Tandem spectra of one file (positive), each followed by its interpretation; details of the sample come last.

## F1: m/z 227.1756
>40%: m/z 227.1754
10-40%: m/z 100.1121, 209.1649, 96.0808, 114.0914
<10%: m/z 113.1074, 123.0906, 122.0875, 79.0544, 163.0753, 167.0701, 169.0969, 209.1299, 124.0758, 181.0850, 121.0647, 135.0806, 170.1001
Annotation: The ion is C12H23N2O2+. Observed at 2.5 min.
Annotated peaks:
79.0544 = C6H7+
96.0808 = C6H10N+
100.1121 = C6H14N+
113.1074 = C6H13N2+
114.0914 = C6H12NO+
121.0647 = C8H9O+
124.0758 = C7H10NO+
135.0806 = C9H11O+
169.0969 = C8H13N2O2+
209.1649 = C12H21N2O+
227.1754 = precursor

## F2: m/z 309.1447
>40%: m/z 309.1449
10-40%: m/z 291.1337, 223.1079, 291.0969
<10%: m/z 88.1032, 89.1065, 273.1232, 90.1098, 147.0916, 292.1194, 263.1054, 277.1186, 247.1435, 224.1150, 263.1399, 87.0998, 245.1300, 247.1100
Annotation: The ion is C15H21N2O5+. Observed at 2.5 min.
Annotated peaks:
89.1065 = C4H13N2+
147.0916 = C9H11N2+
223.1079 = C11H15N2O3+
224.1150 = C11H16N2O3+•
247.1435 = C14H19N2O2+
263.1399 = C14H19N2O3+
273.1232 = C15H17N2O3+
277.1186 = C14H17N2O4+
291.1337 = C15H19N2O4+
309.1449 = precursor

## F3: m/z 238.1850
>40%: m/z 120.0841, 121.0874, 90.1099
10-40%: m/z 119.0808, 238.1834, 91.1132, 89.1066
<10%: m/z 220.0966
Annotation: Unassigned. Observed at 2.6 min.

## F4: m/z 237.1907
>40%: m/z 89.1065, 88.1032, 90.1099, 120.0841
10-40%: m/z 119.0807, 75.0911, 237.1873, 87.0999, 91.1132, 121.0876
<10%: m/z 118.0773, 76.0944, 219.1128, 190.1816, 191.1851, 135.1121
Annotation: Unknown. Observed at 2.4 min.

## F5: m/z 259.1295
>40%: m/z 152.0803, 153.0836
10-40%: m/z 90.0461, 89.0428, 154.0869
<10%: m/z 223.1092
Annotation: Not annotated. Observed at 2.4 min.

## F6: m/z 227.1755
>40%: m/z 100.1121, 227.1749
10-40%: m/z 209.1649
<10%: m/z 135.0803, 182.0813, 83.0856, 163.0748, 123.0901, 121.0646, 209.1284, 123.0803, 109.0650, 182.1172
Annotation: The ion is C12H23N2O2+. Observed at 2.1 min.
Annotated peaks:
83.0856 = C6H11+
100.1121 = C6H14N+
135.0803 = C9H11O+
209.1649 = C12H21N2O+
227.1749 = precursor

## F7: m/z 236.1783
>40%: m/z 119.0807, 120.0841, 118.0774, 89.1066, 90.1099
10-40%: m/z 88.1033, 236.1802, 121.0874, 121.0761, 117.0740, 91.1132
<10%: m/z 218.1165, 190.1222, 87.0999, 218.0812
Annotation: No annotation. Observed at 2.5 min.

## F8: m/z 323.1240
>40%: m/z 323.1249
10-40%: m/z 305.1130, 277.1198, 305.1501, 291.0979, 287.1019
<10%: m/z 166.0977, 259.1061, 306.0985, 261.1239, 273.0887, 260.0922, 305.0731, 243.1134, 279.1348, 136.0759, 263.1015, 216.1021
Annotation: The ion is C15H19N2O6+. Observed at 2.3 min.
Annotated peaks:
136.0759 = C8H10NO+
216.1021 = C13H14NO2+
243.1134 = C14H15N2O2+
259.1061 = C11H17NO6+•
260.0922 = C14H14NO4+
261.1239 = C14H17N2O3+
279.1348 = C14H19N2O4+
287.1019 = C15H15N2O4+
291.0979 = C14H15N2O5+
305.1130 = C15H17N2O5+
323.1249 = precursor

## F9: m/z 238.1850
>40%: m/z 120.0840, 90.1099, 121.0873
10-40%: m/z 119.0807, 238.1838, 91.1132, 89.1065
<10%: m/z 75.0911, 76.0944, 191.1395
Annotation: Unassigned. Observed at 2.5 min.

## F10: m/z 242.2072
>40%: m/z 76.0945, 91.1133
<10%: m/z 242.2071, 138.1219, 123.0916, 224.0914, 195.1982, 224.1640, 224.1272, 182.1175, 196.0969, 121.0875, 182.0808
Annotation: No confident match or formula. Observed at 2.5 min.

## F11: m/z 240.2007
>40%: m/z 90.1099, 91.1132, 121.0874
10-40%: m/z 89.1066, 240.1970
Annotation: Unassigned. Observed at 2.1 min.

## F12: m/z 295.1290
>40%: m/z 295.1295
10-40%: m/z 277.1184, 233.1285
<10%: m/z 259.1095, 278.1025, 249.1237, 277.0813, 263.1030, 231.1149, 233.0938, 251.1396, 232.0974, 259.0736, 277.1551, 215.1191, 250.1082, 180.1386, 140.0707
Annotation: The ion is C14H19N2O5+. Observed at 2.2 min.
Annotated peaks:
140.0707 = C7H10NO2+
180.1386 = C11H18NO+
232.0974 = C13H14NO3+
233.1285 = C13H17N2O2+
249.1237 = C13H17N2O3+
250.1082 = C13H16NO4+
251.1396 = C13H19N2O3+
263.1030 = C13H15N2O4+
277.1184 = C14H17N2O4+
278.1025 = C14H16NO5+
295.1295 = precursor

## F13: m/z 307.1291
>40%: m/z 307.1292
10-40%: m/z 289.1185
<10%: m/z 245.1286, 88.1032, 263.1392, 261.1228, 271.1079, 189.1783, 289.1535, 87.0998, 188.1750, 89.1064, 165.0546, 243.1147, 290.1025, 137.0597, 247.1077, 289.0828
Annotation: The ion is C15H19N2O5+. Observed at 2.3 min.
Annotated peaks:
137.0597 = C8H9O2+
165.0546 = C9H9O3+
245.1286 = C14H17N2O2+
247.1077 = C13H15N2O3+
261.1228 = C14H17N2O3+
263.1392 = C14H19N2O3+
271.1079 = C15H15N2O3+
289.1185 = C15H17N2O4+
290.1025 = C15H16NO5+
307.1292 = precursor

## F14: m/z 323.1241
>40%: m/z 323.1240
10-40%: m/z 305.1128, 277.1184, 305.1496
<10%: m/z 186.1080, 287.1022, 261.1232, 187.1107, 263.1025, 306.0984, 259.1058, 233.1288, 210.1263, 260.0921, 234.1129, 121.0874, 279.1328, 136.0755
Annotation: The ion is C15H19N2O6+. Observed at 2.1 min.
Annotated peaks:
136.0755 = C8H10NO+
233.1288 = C13H17N2O2+
234.1129 = C13H16NO3+
259.1058 = C11H17NO6+•
260.0921 = C14H14NO4+
261.1232 = C14H17N2O3+
263.1025 = C13H15N2O4+
277.1184 = C14H17N2O4+
287.1022 = C15H15N2O4+
305.1128 = C15H17N2O5+
323.1240 = precursor

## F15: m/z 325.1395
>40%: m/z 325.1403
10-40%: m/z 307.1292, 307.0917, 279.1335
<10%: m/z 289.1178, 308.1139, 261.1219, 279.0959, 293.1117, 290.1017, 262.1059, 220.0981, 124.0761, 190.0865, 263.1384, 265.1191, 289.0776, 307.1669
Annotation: The ion is C15H21N2O6+. Observed at 2.2 min.
Annotated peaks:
124.0761 = C7H10NO+
190.0865 = C11H12NO2+
263.1384 = C14H19N2O3+
265.1191 = C13H17N2O4+
279.1335 = C14H19N2O4+
289.1178 = C15H17N2O4+
290.1017 = C15H16NO5+
307.1292 = C15H19N2O5+
308.1139 = C15H18NO6+
325.1403 = precursor

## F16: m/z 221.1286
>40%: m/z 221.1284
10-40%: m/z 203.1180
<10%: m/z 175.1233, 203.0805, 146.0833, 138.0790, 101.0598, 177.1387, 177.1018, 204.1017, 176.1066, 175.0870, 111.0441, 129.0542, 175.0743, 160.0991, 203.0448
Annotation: C12H17N2O2+; most likely C12H16N2O2 as [M+H]+. No structure assigned. Observed at 2.5 min.
Annotated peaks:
101.0598 = C5H9O2+
175.1233 = C11H15N2+
177.1018 = C10H13N2O+
177.1387 = C11H17N2+
203.1180 = C12H15N2O+
221.1284 = precursor

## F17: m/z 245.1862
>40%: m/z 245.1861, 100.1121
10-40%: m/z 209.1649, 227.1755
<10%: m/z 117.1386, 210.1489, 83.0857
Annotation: C12H25N2O3+; most likely C12H24N2O3 as [M+H]+. No structure assigned. Observed at 2.2 min.
Chance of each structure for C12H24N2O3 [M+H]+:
6-(6-aminohexylamino)-6-oxohexanoic acid, NCCCCCCNC(=O)CCCCC(=O)O (in silico) (0.22)
other (0.78)
Annotated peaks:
83.0857 = C6H11+
100.1121 = C6H14N+
117.1386 = C6H17N2+
209.1649 = C12H21N2O+
210.1489 = C12H20NO2+
227.1755 = C12H23N2O2+
245.1861 = precursor

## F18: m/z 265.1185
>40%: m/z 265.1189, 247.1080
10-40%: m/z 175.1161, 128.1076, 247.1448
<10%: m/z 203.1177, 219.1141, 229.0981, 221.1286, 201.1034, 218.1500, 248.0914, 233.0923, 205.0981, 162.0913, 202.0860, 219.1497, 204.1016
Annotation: The ion is C13H17N2O4+. Observed at 2.3 min.
Annotated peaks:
128.1076 = C7H14NO+
162.0913 = C10H12NO+
201.1034 = C12H13N2O+
202.0860 = C12H12NO2+
203.1177 = C12H15N2O+
204.1016 = C12H14NO2+
205.0981 = C11H13N2O2+
221.1286 = C12H17N2O2+
229.0981 = C13H13N2O2+
233.0923 = C12H13N2O3+
247.1080 = C13H15N2O3+
248.0914 = C13H14NO4+
265.1189 = precursor

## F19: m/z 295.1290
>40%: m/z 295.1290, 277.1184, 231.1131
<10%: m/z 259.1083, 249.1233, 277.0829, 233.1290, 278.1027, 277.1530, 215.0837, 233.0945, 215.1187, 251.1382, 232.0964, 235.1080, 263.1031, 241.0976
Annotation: The ion is C14H19N2O5+. Observed at 2.5 min.
Annotated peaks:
215.1187 = C13H15N2O+
231.1131 = C13H15N2O2+
232.0964 = C13H14NO3+
233.1290 = C13H17N2O2+
249.1233 = C13H17N2O3+
259.1083 = C14H15N2O3+
277.1184 = C14H17N2O4+
278.1027 = C14H16NO5+
295.1290 = precursor

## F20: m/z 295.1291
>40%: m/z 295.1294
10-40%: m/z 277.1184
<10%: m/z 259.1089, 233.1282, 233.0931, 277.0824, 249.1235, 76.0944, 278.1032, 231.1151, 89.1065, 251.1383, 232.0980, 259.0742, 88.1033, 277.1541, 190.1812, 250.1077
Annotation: The ion is C14H19N2O5+. Observed at 2.1 min.
Annotated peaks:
89.1065 = C4H13N2+
232.0980 = C13H14NO3+
233.0931 = C12H13N2O3+
233.1282 = C13H17N2O2+
249.1235 = C13H17N2O3+
250.1077 = C13H16NO4+
251.1383 = C13H19N2O3+
277.1184 = C14H17N2O4+
278.1032 = C14H16NO5+
295.1294 = precursor

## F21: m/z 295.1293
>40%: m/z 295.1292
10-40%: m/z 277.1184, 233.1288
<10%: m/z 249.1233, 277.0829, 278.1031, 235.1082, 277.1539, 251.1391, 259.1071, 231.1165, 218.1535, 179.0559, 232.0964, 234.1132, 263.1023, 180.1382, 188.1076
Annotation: The ion is C14H19N2O5+. Observed at 2.3 min.
Annotated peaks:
180.1382 = C11H18NO+
188.1076 = C12H14NO+
232.0964 = C13H14NO3+
233.1288 = C13H17N2O2+
234.1132 = C13H16NO3+
235.1082 = C12H15N2O3+
249.1233 = C13H17N2O3+
251.1391 = C13H19N2O3+
259.1071 = C14H15N2O3+
263.1023 = C13H15N2O4+
277.1184 = C14H17N2O4+
278.1031 = C14H16NO5+
295.1292 = precursor

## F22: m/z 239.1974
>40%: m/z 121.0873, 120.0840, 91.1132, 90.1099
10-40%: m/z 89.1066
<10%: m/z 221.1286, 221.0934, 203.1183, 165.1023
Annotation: No confident match or formula. Observed at 2.2 min.

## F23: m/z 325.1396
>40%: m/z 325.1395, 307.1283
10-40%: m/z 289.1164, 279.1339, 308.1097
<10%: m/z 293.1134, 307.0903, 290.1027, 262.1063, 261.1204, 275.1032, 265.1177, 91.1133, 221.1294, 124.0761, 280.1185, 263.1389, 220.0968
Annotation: The ion is C15H21N2O6+. Observed at 2.6 min.
Annotated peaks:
124.0761 = C7H10NO+
220.0968 = C12H14NO3+
221.1294 = C12H17N2O2+
263.1389 = C14H19N2O3+
265.1177 = C13H17N2O4+
275.1032 = C14H15N2O4+
279.1339 = C14H19N2O4+
280.1185 = C14H18NO5+
290.1027 = C15H16NO5+
293.1134 = C14H17N2O5+
307.1283 = C15H19N2O5+
325.1395 = precursor

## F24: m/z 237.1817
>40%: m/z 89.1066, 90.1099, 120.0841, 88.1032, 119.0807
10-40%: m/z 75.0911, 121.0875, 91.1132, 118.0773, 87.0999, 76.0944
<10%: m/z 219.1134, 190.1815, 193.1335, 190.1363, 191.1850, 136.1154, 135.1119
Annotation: Unknown. Observed at 2.4 min.

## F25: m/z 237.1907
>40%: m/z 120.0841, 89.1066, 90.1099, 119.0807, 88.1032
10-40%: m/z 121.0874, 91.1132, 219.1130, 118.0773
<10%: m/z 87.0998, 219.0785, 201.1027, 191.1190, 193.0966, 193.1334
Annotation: No annotation. Observed at 2.2 min.

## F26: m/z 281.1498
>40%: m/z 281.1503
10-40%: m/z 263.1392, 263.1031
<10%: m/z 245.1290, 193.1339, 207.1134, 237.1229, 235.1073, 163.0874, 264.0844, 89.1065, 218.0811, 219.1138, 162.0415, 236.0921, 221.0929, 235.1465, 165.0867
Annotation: The ion is C14H21N2O4+. Observed at 2.3 min.
Annotated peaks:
89.1065 = C4H13N2+
162.0415 = C8H6N2O2+•
163.0874 = C9H11N2O+
165.0867 = C5H13N2O4+
193.1339 = C11H17N2O+
207.1134 = C11H15N2O2+
218.0811 = C12H12NO3+
219.1138 = C12H15N2O2+
221.0929 = C11H13N2O3+
235.1073 = C12H15N2O3+
236.0921 = C12H14NO4+
237.1229 = C12H17N2O3+
245.1290 = C14H17N2O2+
263.1392 = C14H19N2O3+
281.1503 = precursor

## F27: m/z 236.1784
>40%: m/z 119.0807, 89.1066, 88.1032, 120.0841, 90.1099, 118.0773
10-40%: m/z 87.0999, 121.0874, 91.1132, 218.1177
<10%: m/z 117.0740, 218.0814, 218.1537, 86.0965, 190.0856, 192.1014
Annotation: No confident match or formula. Observed at 2.2 min.

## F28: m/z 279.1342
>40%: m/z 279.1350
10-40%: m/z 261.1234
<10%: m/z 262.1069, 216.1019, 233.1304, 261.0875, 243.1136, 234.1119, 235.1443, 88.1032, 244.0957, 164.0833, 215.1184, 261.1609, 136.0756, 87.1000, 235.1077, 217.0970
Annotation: The ion is C14H19N2O4+. Observed at 2.3 min.
Annotated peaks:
136.0756 = C8H10NO+
215.1184 = C13H15N2O+
216.1019 = C13H14NO2+
217.0970 = C12H13N2O2+
234.1119 = C13H16NO3+
235.1077 = C12H15N2O3+
235.1443 = C13H19N2O2+
243.1136 = C14H15N2O2+
261.1234 = C14H17N2O3+
262.1069 = C14H16NO4+
279.1350 = precursor

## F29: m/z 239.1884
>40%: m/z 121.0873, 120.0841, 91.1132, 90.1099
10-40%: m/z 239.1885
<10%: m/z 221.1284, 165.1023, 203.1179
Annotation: No confident match or formula. Observed at 2.3 min.

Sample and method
Source given for the study: environmental samples
Mass spectrometer: Q Exactive
This injection: time: initial; material: seawater dissolved organic matter extract; setting: dark incubation experiment; extract: PPL solid-phase extraction, methanol eluate
Dataset: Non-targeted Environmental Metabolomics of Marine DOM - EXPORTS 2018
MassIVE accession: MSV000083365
